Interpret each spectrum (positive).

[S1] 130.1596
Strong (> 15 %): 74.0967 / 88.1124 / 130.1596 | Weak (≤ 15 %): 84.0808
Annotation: The ion is C8H20N+. Confidence 1.00. Eluted at 26 s.
Peak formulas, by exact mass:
- m/z 74.0967 C4H12N+
- m/z 88.1124 C5H14N+
- m/z 130.1596 C8H20N+ (precursor)

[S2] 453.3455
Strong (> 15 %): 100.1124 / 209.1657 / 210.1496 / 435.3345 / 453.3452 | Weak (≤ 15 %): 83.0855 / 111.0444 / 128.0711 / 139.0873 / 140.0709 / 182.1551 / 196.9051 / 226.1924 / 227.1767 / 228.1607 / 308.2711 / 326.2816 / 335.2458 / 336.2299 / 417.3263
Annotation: The ion is C24H45N4O4+. Likely class: Lactams. Confidence 1.00. Eluted at 27 s.
Peak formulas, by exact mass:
- m/z 100.1124 C6H14N+
- m/z 128.0711 C6H10NO2+
- m/z 139.0873 C7H11N2O+
- m/z 182.1551 C11H20NO+
- m/z 209.1657 C12H21N2O+
- m/z 210.1496 C12H20NO2+
- m/z 226.1924 C12H24N3O+
- m/z 227.1767 C12H23N2O2+
- m/z 228.1607 C12H22NO3+
- m/z 326.2816 C18H36N3O2+
- m/z 335.2458 C18H31N4O2+
- m/z 336.2299 C18H30N3O3+
- m/z 435.3345 C24H43N4O3+
- m/z 453.3452 C24H45N4O4+ (precursor)

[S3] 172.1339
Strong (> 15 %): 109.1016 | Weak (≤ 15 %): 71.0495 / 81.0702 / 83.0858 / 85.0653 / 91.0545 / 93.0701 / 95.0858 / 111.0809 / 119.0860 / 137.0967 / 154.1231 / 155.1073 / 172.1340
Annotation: The ion is C9H18NO2+. Confidence 1.00. Eluted at 27 s.
Peak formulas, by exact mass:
- m/z 83.0858 C6H11+
- m/z 95.0858 C7H11+
- m/z 109.1016 C8H13+
- m/z 119.0860 C9H11+
- m/z 137.0967 C9H13O+
- m/z 154.1231 C9H16NO+
- m/z 155.1073 C9H15O2+
- m/z 172.1340 C9H18NO2+ (precursor)

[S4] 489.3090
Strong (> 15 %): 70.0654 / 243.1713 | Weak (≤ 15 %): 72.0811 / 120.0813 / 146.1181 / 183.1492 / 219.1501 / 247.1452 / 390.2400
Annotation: The ion is C26H41N4O5+. Confidence 0.99. Eluted at 29 s.
Peak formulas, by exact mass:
- m/z 70.0654 C4H8N+
- m/z 72.0811 C4H10N+
- m/z 120.0813 C8H10N+
- m/z 146.1181 C7H16NO2+
- m/z 219.1501 C13H19N2O+
- m/z 243.1713 C12H23N2O3+

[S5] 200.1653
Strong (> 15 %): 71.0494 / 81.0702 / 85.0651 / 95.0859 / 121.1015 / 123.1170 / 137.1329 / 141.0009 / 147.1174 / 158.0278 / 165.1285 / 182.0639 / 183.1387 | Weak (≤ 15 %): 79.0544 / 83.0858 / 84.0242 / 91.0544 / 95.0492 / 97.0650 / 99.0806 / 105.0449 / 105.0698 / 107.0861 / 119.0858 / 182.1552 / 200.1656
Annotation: The ion is C11H22NO2+. Confidence 0.96. Eluted at 30 s.
Peak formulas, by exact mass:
- m/z 71.0494 C4H7O+
- m/z 81.0702 C6H9+
- m/z 83.0858 C6H11+
- m/z 85.0651 C5H9O+
- m/z 91.0544 C7H7+
- m/z 95.0492 C6H7O+
- m/z 95.0859 C7H11+
- m/z 97.0650 C6H9O+
- m/z 99.0806 C6H11O+
- m/z 105.0698 C8H9+
- m/z 107.0861 C8H11+
- m/z 119.0858 C9H11+
- m/z 121.1015 C9H13+
- m/z 123.1170 C9H15+
- m/z 137.1329 C10H17+
- m/z 147.1174 C11H15+
- m/z 165.1285 C11H17O+
- m/z 183.1387 C11H19O2+
- m/z 200.1656 C11H22NO2+ (precursor)

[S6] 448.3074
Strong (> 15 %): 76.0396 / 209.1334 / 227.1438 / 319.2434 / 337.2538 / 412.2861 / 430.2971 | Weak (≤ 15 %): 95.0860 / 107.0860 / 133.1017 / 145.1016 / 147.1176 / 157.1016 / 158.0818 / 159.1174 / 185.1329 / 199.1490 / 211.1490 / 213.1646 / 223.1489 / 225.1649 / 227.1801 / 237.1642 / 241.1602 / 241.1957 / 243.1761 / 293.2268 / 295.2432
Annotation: The ion is C26H42NO5+. Likely class: Steroids and steroid derivatives. Confidence 1.00. Eluted at 30 s.
Peak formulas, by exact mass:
- m/z 76.0396 C2H6NO2+
- m/z 107.0860 C8H11+
- m/z 158.0818 C7H12NO3+
- m/z 159.1174 C12H15+
- m/z 185.1329 C14H17+
- m/z 199.1490 C15H19+
- m/z 209.1334 C16H17+
- m/z 211.1490 C16H19+
- m/z 213.1646 C16H21+
- m/z 223.1489 C17H19+
- m/z 225.1649 C17H21+
- m/z 227.1438 C16H19O+
- m/z 227.1801 C17H23+
- m/z 241.1602 C17H21O+
- m/z 241.1957 C18H25+
- m/z 295.2432 C22H31+
- m/z 319.2434 C24H31+
- m/z 337.2538 C24H33O+
- m/z 412.2861 C26H38NO3+
- m/z 430.2971 C26H40NO4+

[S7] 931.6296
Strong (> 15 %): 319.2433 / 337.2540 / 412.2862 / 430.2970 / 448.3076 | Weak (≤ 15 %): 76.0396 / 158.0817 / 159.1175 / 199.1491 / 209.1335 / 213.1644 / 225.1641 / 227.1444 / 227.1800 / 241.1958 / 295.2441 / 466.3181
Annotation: The ion is C52H87N2O12+. Likely class: Steroids and steroid derivatives. Confidence 1.00. Eluted at 31 s.
Peak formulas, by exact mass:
- m/z 76.0396 C2H6NO2+
- m/z 158.0817 C7H12NO3+
- m/z 209.1335 C16H17+
- m/z 213.1644 C16H21+
- m/z 227.1444 C16H19O+
- m/z 319.2433 C24H31+
- m/z 337.2540 C24H33O+
- m/z 412.2862 C26H38NO3+
- m/z 430.2970 C26H40NO4+
- m/z 448.3076 C26H42NO5+
- m/z 466.3181 C26H44NO6+
Chance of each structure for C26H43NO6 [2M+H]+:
- glycocholic acid, CC(CCC(=O)NCC(=O)O)C1CCC2C3C(O)CC4CC(O)CCC4(C)C3CC(O)C12C: 0.30
- CC(CCC(=O)NCC(=O)O)C1CCC2C3(O)CCC4CC(O)CCC4(C)C3CC(O)C12C: 0.08
- glycohyocholic acid, CC(CCC(=O)NCC(=O)O)C1CCC2C3C(O)C(O)C4CC(O)CCC4(C)C3CCC12C: 0.05
- not listed: 0.57

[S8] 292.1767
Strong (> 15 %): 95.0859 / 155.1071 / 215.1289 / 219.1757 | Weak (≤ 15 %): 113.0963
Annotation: C13H26NO6+; most likely C13H22O6 as [M+NH4]+. No structure assigned. Confidence 0.98. Eluted at 34 s.
Peak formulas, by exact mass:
- m/z 95.0859 C7H11+
- m/z 113.0963 C7H13O+
- m/z 155.1071 C9H15O2+
- m/z 215.1289 C11H19O4+

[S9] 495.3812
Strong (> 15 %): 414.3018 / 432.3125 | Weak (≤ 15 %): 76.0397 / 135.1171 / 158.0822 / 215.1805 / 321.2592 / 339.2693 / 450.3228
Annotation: C28H51N2O5+; most likely C28H47NO5 as [M+NH4]+. No structure assigned. Likely class: Steroids and steroid derivatives. Confidence 0.74. Eluted at 39 s.
Peak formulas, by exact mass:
- m/z 76.0397 C2H6NO2+
- m/z 414.3018 C26H40NO3+
- m/z 432.3125 C26H42NO4+
- m/z 450.3228 C26H44NO5+
Chance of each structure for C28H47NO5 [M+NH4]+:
- CCOC(=O)CNC(=O)CCC(C)C1CCC2C3CCC4CC(O)CCC4(C)C3CC(O)C12C: 0.06
- CCOC(=O)CNC(=O)CCC(C)C1CCC2C3C(O)CC4CC(O)CCC4(C)C3CCC12C: 0.06
- CCOC1CCC2(C)C(C1)CC(O)C1C2CCC2(C)C(C(C)CCC(=O)NCC(=O)O)CCC12 (in silico): 0.03
- not listed: 0.85

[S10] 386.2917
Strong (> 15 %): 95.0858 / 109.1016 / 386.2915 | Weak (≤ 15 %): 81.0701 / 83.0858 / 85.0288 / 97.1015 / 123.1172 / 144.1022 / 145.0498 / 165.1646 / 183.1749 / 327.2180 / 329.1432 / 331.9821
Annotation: The ion is C21H40NO5+. Confidence 1.00. Eluted at 39 s.
Peak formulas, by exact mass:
- m/z 81.0701 C6H9+
- m/z 83.0858 C6H11+
- m/z 85.0288 C4H5O2+
- m/z 95.0858 C7H11+
- m/z 97.1015 C7H13+
- m/z 109.1016 C8H13+
- m/z 123.1172 C9H15+
- m/z 144.1022 C7H14NO2+
- m/z 145.0498 C6H9O4+
- m/z 165.1646 C12H21+
- m/z 183.1749 C12H23O+
- m/z 327.2180 C18H31O5+
- m/z 386.2915 C21H40NO5+ (precursor)

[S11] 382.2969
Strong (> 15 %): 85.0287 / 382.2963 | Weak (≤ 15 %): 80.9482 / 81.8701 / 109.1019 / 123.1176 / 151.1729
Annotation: The ion is C22H40NO4+. Confidence 1.00. Eluted at 43 s.
Peak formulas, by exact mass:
- m/z 85.0287 C4H5O2+
- m/z 109.1019 C8H13+
- m/z 123.1176 C9H15+
- m/z 382.2963 C22H40NO4+ (precursor)

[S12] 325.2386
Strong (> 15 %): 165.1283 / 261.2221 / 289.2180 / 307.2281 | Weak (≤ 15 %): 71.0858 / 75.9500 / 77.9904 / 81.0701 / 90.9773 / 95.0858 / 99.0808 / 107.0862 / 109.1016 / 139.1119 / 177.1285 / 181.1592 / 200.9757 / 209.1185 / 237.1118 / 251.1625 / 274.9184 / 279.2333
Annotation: C19H33O4+; most likely C19H32O4 as [M+H]+. No structure assigned. Confidence 0.91. Eluted at 53 s.
Peak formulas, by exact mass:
- m/z 71.0858 C5H11+
- m/z 81.0701 C6H9+
- m/z 99.0808 C6H11O+
- m/z 165.1283 C11H17O+
- m/z 177.1285 C12H17O+
- m/z 181.1592 C12H21O+
- m/z 209.1185 C12H17O3+
- m/z 261.2221 C18H29O+
- m/z 279.2333 C18H31O2+
- m/z 289.2180 C19H29O2+
- m/z 307.2281 C19H31O3+

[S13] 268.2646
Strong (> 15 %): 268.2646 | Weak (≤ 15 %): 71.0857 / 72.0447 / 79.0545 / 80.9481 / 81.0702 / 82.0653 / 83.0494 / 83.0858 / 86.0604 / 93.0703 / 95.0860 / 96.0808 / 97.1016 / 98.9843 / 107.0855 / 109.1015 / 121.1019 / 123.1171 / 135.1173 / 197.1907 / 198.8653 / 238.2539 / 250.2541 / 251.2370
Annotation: The ion is C17H34NO+. Confidence 1.00. Eluted at 61 s.
Peak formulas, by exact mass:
- m/z 71.0857 C5H11+
- m/z 72.0447 C3H6NO+
- m/z 79.0545 C6H7+
- m/z 81.0702 C6H9+
- m/z 82.0653 C5H8N+
- m/z 83.0494 C5H7O+
- m/z 83.0858 C6H11+
- m/z 86.0604 C4H8NO+
- m/z 93.0703 C7H9+
- m/z 95.0860 C7H11+
- m/z 96.0808 C6H10N+
- m/z 97.1016 C7H13+
- m/z 107.0855 C8H11+
- m/z 109.1015 C8H13+
- m/z 121.1019 C9H13+
- m/z 123.1171 C9H15+
- m/z 135.1173 C10H15+
- m/z 197.1907 C13H25O+
- m/z 238.2539 C16H32N+
- m/z 250.2541 C17H32N+
- m/z 251.2370 C17H31O+
- m/z 268.2646 C17H34NO+ (precursor)

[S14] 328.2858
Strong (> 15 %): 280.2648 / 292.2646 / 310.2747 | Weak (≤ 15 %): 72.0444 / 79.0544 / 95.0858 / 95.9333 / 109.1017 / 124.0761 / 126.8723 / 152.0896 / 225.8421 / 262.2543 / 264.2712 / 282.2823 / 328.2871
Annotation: C19H38NO3+; most likely C19H37NO3 as [M+H]+. No structure assigned. Confidence 0.74. Eluted at 68 s.
Peak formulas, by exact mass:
- m/z 95.0858 C7H11+
- m/z 124.0761 C7H10NO+
- m/z 262.2543 C18H32N+
- m/z 280.2648 C18H34NO+
- m/z 292.2646 C19H34NO+
- m/z 310.2747 C19H36NO2+
- m/z 328.2871 C19H38NO3+ (precursor)

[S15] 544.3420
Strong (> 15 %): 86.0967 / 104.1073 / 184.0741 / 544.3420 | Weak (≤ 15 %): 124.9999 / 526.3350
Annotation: LPC 20:4, C28H50NO7P, [M+H]+; lysophosphatidylcholine by its class-specific fragments. The chain is known only by its carbons and double bonds. Eluted at 69 s.
Peak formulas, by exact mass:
- m/z 86.0967 C5H12N+
- m/z 104.1073 C5H14NO+
- m/z 124.9999 C2H6O4P+
- m/z 184.0741 C5H15NO4P+
- m/z 544.3420 C28H51NO7P+ (precursor)

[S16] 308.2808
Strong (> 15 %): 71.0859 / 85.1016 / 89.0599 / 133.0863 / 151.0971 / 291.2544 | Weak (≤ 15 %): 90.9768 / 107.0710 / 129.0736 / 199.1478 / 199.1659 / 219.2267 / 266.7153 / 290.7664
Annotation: C16H38NO4+; most likely C16H34O4 as [M+NH4]+. No structure assigned. Confidence 0.96. Eluted at 76 s.
Peak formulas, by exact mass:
- m/z 71.0859 C5H11+
- m/z 85.1016 C6H13+
- m/z 151.0971 C6H15O4+
- m/z 291.2544 C16H35O4+
Chance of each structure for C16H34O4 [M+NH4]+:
- 2-[2-(2-decoxyethoxy)ethoxy]ethanol, CCCCCCCCCCOCCOCCOCCO: 0.49
- 2-[2-[2-(8-methylnonoxy)ethoxy]ethoxy]ethanol, CC(C)CCCCCCCOCCOCCOCCO: 0.14
- 2-[2-[2-(3-methylnonoxy)ethoxy]ethoxy]ethanol, CCCCCCC(C)CCOCCOCCOCCO: 0.06
- 2-[2-[2-(7-methylnonoxy)ethoxy]ethoxy]ethanol, CCC(C)CCCCCCOCCOCCOCCO: 0.04
- not listed: 0.27

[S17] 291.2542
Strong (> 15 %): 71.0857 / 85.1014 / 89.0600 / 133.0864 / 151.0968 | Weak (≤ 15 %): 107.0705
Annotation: The ion is C16H35O4+. Confidence 1.00. Eluted at 76 s.
Peak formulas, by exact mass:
- m/z 71.0857 C5H11+
- m/z 85.1014 C6H13+
- m/z 107.0705 C4H11O3+
- m/z 151.0968 C6H15O4+

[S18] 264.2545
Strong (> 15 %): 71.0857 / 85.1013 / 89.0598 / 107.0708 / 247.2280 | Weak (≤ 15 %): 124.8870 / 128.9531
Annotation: C14H34NO3+; most likely C14H30O3 as [M+NH4]+. No structure assigned. Confidence 0.91. Eluted at 76 s.
Peak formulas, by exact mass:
- m/z 71.0857 C5H11+
- m/z 85.1013 C6H13+
- m/z 107.0708 C4H11O3+
- m/z 247.2280 C14H31O3+
Chance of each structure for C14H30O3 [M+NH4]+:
- 2-(2-decoxyethoxy)ethanol, CCCCCCCCCCOCCOCCO: 0.42
- 2-[2-(8-methylnonoxy)ethoxy]ethanol, CC(C)CCCCCCCOCCOCCO: 0.05
- 2-[2-(3-methylnonoxy)ethoxy]ethanol, CCCCCCC(C)CCOCCOCCO: 0.04
- 2-[2-(7-methylnonoxy)ethoxy]ethanol, CCC(C)CCCCCCOCCOCCO: 0.03
- not listed: 0.46

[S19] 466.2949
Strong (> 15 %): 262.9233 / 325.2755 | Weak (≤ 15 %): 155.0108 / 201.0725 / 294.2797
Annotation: [M+H]+ of LPE 17:1, C22H44NO7P (rule-based lipid annotation). Eluted at 82 s.
Peak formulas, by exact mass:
- m/z 155.0108 C3H8O5P+
- m/z 294.2797 C19H36NO+
- m/z 325.2755 C20H37O3+

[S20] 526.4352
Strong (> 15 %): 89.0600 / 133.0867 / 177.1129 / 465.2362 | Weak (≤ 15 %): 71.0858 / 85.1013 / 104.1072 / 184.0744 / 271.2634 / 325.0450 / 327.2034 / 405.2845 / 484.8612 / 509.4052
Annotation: C27H60NO8+; most likely C27H56O8 as [M+NH4]+. No structure assigned. Confidence 0.93. Eluted at 140 s.
Peak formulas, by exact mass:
- m/z 71.0858 C5H11+
- m/z 85.1013 C6H13+
- m/z 184.0744 C9H12O4+•
- m/z 271.2634 C17H35O2+
- m/z 327.2034 C14H31O8+
- m/z 509.4052 C27H57O8+
Chance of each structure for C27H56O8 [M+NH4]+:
- CCCCCCCCCCCCCOCCOCCOCCOCCOCCOCCOCCO: 0.19
- CCCCCCCCCCCC(C)OCCOCCOCCOCCOCCOCCOCCO (in silico): 0.10
- not listed: 0.71

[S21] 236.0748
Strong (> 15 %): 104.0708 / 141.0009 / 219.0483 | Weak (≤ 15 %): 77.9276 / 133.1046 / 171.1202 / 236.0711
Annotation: The ion is C12H14NO2S+. This ion alone may not settle the call. Confidence 0.94. Eluted at 154 s.
Peak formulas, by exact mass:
- m/z 141.0009 C6H5O2S+
- m/z 219.0483 C12H11O2S+

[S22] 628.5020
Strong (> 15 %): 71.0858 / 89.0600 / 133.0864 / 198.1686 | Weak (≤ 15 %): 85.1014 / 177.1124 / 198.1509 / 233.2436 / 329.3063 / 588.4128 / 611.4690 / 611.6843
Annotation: C32H70NO10+; most likely C32H66O10 as [M+NH4]+. No structure assigned. Likely class: Organooxygen compounds. Confidence 0.92. Eluted at 165 s.
Peak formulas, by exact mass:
- m/z 71.0858 C5H11+
- m/z 85.1014 C6H13+
- m/z 89.0600 C4H9O2+
- m/z 133.0864 C6H13O3+
- m/z 177.1124 C8H17O4+
- m/z 329.3063 C20H41O3+
Chance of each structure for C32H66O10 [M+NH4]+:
- CCCCCCCCCCCCCCOCCOCCOCCOCCOCCOCCOCCOCCOCCO: 0.50
- not listed: 0.50

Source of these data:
Organism: Homo sapiens
Acquired on: Thermo Q Exactive Plus Orbitrap
Preparation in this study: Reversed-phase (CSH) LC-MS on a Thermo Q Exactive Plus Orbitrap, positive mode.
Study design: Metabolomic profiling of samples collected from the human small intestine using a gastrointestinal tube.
Data set: ST001794 GI tube dataset CSHpos
Keywords: small intestine
Repository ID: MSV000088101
